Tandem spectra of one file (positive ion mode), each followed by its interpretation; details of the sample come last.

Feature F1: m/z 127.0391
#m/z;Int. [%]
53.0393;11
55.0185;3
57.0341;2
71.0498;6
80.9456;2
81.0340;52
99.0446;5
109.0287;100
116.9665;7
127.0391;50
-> Composition C6H7O3+; not identified further. Observed at 0.1 min.
Fragment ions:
  m/z 127.0391 C6H7O3+ (precursor)
  m/z 109.0287 C6H5O2+ loss of H2O
  m/z 99.0446 C5H7O2+ loss of CO
  m/z 81.0340 C5H5O+ loss of CH2O2
  m/z 71.0498 C4H7O+ loss of C2O2
  m/z 53.0393 C4H5+ loss of C2H2O3

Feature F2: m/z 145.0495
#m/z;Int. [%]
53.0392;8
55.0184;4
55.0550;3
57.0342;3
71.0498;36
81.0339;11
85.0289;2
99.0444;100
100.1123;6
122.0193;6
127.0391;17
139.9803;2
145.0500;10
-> Composition C6H9O4+; not identified further. Possibly formed in the source. Observed at 0.1 min.
Fragment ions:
  m/z 145.0500 C6H9O4+ (precursor)
  m/z 127.0391 C6H7O3+ loss of H2O
  m/z 99.0444 C5H7O2+ loss of CH2O2
  m/z 81.0339 C5H5O+ loss of CH2O2 + H2O
  m/z 71.0498 C4H7O+ loss of C2H2O3
  m/z 53.0392 C4H5+ loss of C2H4O4

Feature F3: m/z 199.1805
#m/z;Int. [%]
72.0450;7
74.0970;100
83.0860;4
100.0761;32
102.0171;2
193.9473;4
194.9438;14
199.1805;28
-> C11H23N2O+; most likely C11H22N2O as [M+H]+. No structure assigned. Class: Organic carbonic acids and derivatives. Observed at 0.1 min.
Fragment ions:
  m/z 199.1805 C11H23N2O+ (precursor)
  m/z 100.0761 C5H10NO+ loss of C6H13N
  m/z 74.0970 C4H12N+
  m/z 72.0450 C3H6NO+
Chance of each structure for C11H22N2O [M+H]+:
  3-cyclohexyl-1,1-diethylurea, CCN(CC)C(=O)NC1CCCCC1, p=20%
  other, p=80%

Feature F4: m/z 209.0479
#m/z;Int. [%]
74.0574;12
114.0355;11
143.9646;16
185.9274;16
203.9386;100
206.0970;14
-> No annotation. Observed at 0.1 min.

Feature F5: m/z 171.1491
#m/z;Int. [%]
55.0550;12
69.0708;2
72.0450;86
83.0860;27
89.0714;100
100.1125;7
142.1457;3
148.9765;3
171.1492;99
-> C9H19N2O+; most likely C9H18N2O as [M+H]+. No structure assigned. Observed at 0.1 min.
Fragment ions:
  m/z 171.1492 C9H19N2O+ (precursor)
  m/z 100.1125 C6H14N+ loss of C3H5NO
  m/z 89.0714 C3H9N2O+ loss of C6H10
  m/z 83.0860 C6H11+ loss of C3H8N2O
  m/z 72.0450 C3H6NO+ loss of C6H13N
  m/z 55.0550 C4H7+
Chance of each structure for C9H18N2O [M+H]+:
  3-Cyclohexyl-1,1-dimethylurea, CN(C)C(=O)NC1CCCCC1, p=28%
  other, p=72%

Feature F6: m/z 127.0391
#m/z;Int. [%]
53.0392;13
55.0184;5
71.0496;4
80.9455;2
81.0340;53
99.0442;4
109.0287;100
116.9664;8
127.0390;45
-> Composition C6H7O3+; not identified further. Observed at 0.1 min.
Fragment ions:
  m/z 127.0390 C6H7O3+ (precursor)
  m/z 109.0287 C6H5O2+ loss of H2O
  m/z 99.0442 C5H7O2+ loss of CO
  m/z 81.0340 C5H5O+ loss of CH2O2
  m/z 71.0496 C4H7O+ loss of C2O2
  m/z 55.0184 C3H3O+ loss of C3H4O2
  m/z 53.0392 C4H5+ loss of C2H2O3

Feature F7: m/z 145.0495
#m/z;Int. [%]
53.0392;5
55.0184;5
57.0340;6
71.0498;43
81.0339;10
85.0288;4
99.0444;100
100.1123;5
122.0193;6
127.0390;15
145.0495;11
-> Composition C6H9O4+; not identified further. Possibly formed in the source. Observed at 0.1 min.
Fragment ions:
  m/z 145.0495 C6H9O4+ (precursor)
  m/z 127.0390 C6H7O3+ loss of H2O
  m/z 99.0444 C5H7O2+ loss of CH2O2
  m/z 85.0288 C4H5O2+ loss of C2H4O2
  m/z 81.0339 C5H5O+ loss of CH2O2 + H2O
  m/z 71.0498 C4H7O+ loss of C2H2O3
  m/z 57.0340 C3H5O+ loss of C3H4O3
  m/z 55.0184 C3H3O+ loss of C3H6O3
  m/z 53.0392 C4H5+ loss of C2H4O4

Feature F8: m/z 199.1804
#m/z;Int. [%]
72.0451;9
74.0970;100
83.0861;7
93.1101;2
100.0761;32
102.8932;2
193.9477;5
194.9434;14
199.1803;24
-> C11H23N2O+; most likely C11H22N2O as [M+H]+. No structure assigned. Observed at 0.2 min.
Fragment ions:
  m/z 199.1803 C11H23N2O+ (precursor)
  m/z 100.0761 C5H10NO+ loss of C6H13N
  m/z 83.0861 C6H11+
  m/z 74.0970 C4H12N+
  m/z 72.0451 C3H6NO+
Chance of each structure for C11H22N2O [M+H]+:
  3-cyclohexyl-1,1-diethylurea, CCN(CC)C(=O)NC1CCCCC1, p=20%
  other, p=80%

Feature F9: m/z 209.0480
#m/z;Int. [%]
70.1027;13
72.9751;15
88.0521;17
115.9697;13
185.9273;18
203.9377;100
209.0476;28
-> No annotation. Observed at 0.2 min.

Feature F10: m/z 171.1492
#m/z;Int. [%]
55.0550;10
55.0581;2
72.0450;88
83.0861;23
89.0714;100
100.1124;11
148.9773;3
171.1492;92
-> C9H19N2O+; most likely C9H18N2O as [M+H]+. No structure assigned. Observed at 0.2 min.
Fragment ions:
  m/z 171.1492 C9H19N2O+ (precursor)
  m/z 100.1124 C6H14N+ loss of C3H5NO
  m/z 89.0714 C3H9N2O+ loss of C6H10
  m/z 83.0861 C6H11+ loss of C3H8N2O
  m/z 72.0450 C3H6NO+ loss of C6H13N
  m/z 55.0550 C4H7+
Chance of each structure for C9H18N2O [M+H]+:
  3-Cyclohexyl-1,1-dimethylurea, CN(C)C(=O)NC1CCCCC1, p=28%
  other, p=72%

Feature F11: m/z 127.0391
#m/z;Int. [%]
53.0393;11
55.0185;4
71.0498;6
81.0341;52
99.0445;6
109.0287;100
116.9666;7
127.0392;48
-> Composition C6H7O3+; not identified further. Observed at 0.2 min.
Fragment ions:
  m/z 127.0392 C6H7O3+ (precursor)
  m/z 109.0287 C6H5O2+ loss of H2O
  m/z 99.0445 C5H7O2+ loss of CO
  m/z 81.0341 C5H5O+ loss of CH2O2
  m/z 71.0498 C4H7O+ loss of C2O2
  m/z 55.0185 C3H3O+ loss of C3H4O2
  m/z 53.0393 C4H5+ loss of C2H2O3

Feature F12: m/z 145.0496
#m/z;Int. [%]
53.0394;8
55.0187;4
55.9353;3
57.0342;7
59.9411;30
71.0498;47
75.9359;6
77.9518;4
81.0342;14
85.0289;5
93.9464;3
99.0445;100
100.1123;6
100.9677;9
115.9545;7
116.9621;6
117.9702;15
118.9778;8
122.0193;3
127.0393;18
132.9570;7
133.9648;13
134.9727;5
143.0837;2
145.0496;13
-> Composition C6H9O4+; not identified further. Possibly formed in the source. Observed at 0.2 min.
Fragment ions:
  m/z 145.0496 C6H9O4+ (precursor)
  m/z 127.0393 C6H7O3+ loss of H2O
  m/z 99.0445 C5H7O2+ loss of CH2O2
  m/z 85.0289 C4H5O2+ loss of C2H4O2
  m/z 81.0342 C5H5O+ loss of CH2O2 + H2O
  m/z 71.0498 C4H7O+ loss of C2H2O3
  m/z 57.0342 C3H5O+ loss of C3H4O3
  m/z 53.0394 C4H5+ loss of C2H4O4

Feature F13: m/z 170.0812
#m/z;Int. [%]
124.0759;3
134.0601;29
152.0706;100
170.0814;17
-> Best structure, with high confidence: pyridoxine, Cc1ncc(CO)c(CO)c1O (C8H11NO3, [M+H]+). Class: Pyridines and derivatives. Observed at 0.4 min.
Fragment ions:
  m/z 170.0814 C8H12NO3+ (precursor)
  m/z 152.0706 C8H10NO2+ loss of H2O
  m/z 134.0601 C8H8NO+ loss of 2 H2O
Chance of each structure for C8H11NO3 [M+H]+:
  pyridoxine, Cc1ncc(CO)c(CO)c1O, p=91%
  other, p=9%

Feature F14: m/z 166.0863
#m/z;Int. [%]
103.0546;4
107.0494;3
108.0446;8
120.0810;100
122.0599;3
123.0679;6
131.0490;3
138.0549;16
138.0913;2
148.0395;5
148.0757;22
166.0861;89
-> Composition C9H12NO2+; not identified further. Observed at 0.4 min.
Fragment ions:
  m/z 166.0861 C9H12NO2+ (precursor)
  m/z 148.0757 C9H10NO+ loss of H2O
  m/z 138.0549 C7H8NO2+ loss of C2H4
  m/z 120.0810 C8H10N+ loss of CH2O2
  m/z 108.0446 C6H6NO+ loss of C3H6O
  m/z 103.0546 C8H7+ loss of CH5NO2

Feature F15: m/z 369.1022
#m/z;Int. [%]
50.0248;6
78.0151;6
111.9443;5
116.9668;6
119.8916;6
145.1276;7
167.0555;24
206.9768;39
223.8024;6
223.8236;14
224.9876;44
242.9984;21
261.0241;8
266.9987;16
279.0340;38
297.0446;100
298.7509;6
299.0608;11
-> Not annotated. Observed at 0.4 min.

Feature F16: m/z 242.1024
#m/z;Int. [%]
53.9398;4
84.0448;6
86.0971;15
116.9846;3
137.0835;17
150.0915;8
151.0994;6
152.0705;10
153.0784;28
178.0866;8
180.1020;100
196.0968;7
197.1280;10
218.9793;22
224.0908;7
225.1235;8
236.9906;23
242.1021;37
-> C11H16NO5+; most likely C11H15NO5 as [M+H]+. No structure assigned. Observed at 0.4 min.
Fragment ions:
  m/z 242.1021 C11H16NO5+ (precursor)
  m/z 196.0968 C10H14NO3+ loss of CH2O2
  m/z 180.1020 C10H14NO2+ loss of CH2O3
  m/z 178.0866 C10H12NO2+ loss of CH2O2 + H2O
  m/z 153.0784 C8H11NO2+•
  m/z 152.0705 C8H10NO2+ loss of C3H6O3
  m/z 150.0915 C9H12NO+ loss of C2H4O4
  m/z 137.0835 C8H11NO+•
  m/z 86.0971 C5H12N+
  m/z 84.0448 C4H6NO+
Chance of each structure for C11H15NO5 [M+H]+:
  COc1ncc(C(O)C(O)CC(=O)O)cc1C, p=8%
  Cc1ncc(COC(=O)C(C)O)c(CO)c1O, p=7%
  COc1cc(C)c(C(O)C(O)CC(=O)O)cn1, p=5%
  other, p=80%

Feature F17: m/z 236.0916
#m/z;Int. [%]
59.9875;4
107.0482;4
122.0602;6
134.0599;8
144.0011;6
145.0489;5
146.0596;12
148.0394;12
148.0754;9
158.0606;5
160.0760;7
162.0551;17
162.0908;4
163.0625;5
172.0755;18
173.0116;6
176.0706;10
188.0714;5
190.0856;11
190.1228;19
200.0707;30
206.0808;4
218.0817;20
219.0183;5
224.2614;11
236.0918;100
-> Composition C12H14NO4+; not identified further. Observed at 0.4 min.
Fragment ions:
  m/z 236.0918 C12H14NO4+ (precursor)
  m/z 218.0817 C12H12NO3+ loss of H2O
  m/z 206.0808 C11H12NO3+ loss of CH2O
  m/z 200.0707 C12H10NO2+ loss of 2 H2O
  m/z 188.0714 C11H10NO2+ loss of CH4O2
  m/z 176.0706 C10H10NO2+ loss of C2H4O2
  m/z 172.0755 C11H10NO+ loss of CH2O2 + H2O
  m/z 163.0625 C9H9NO2+•
  m/z 162.0908 C10H12NO+ loss of C2H2O3
  m/z 162.0551 C9H8NO2+ loss of C3H6O2
  m/z 160.0760 C10H10NO+ loss of C2H4O3
  m/z 158.0606 C10H8NO+ loss of C2H6O3
  m/z 148.0754 C9H10NO+ loss of C3H4O3
  m/z 148.0394 C8H6NO2+ loss of C4H8O2
  m/z 146.0596 C9H8NO+ loss of C3H6O3
  m/z 145.0489 C6H9O4+ loss of C6H5N
  m/z 134.0599 C8H8NO+
  m/z 122.0602 C7H8NO+

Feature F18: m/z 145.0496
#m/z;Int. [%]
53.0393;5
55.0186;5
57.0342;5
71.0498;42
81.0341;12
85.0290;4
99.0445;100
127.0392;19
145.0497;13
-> Composition C6H9O4+; not identified further. Possibly formed in the source. Observed at 0.4 min.
Fragment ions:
  m/z 145.0497 C6H9O4+ (precursor)
  m/z 127.0392 C6H7O3+ loss of H2O
  m/z 99.0445 C5H7O2+ loss of CH2O2
  m/z 81.0341 C5H5O+ loss of CH2O2 + H2O
  m/z 71.0498 C4H7O+ loss of C2H2O3
  m/z 57.0342 C3H5O+ loss of C3H4O3
  m/z 55.0186 C3H3O+ loss of C3H6O3
  m/z 53.0393 C4H5+ loss of C2H4O4

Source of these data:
Organisms in the study include: Botrytis cinerea, Bacillus subtilis
MS platform: Q Exactive HF
Study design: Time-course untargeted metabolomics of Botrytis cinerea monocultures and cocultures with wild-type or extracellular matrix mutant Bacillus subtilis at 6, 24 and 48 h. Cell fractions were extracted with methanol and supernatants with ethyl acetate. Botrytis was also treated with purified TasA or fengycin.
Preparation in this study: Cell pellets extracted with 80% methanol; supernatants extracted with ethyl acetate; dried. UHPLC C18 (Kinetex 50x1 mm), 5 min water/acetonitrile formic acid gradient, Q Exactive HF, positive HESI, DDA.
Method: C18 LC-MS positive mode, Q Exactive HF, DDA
Study: Botrytis-Bacillus - Interaction
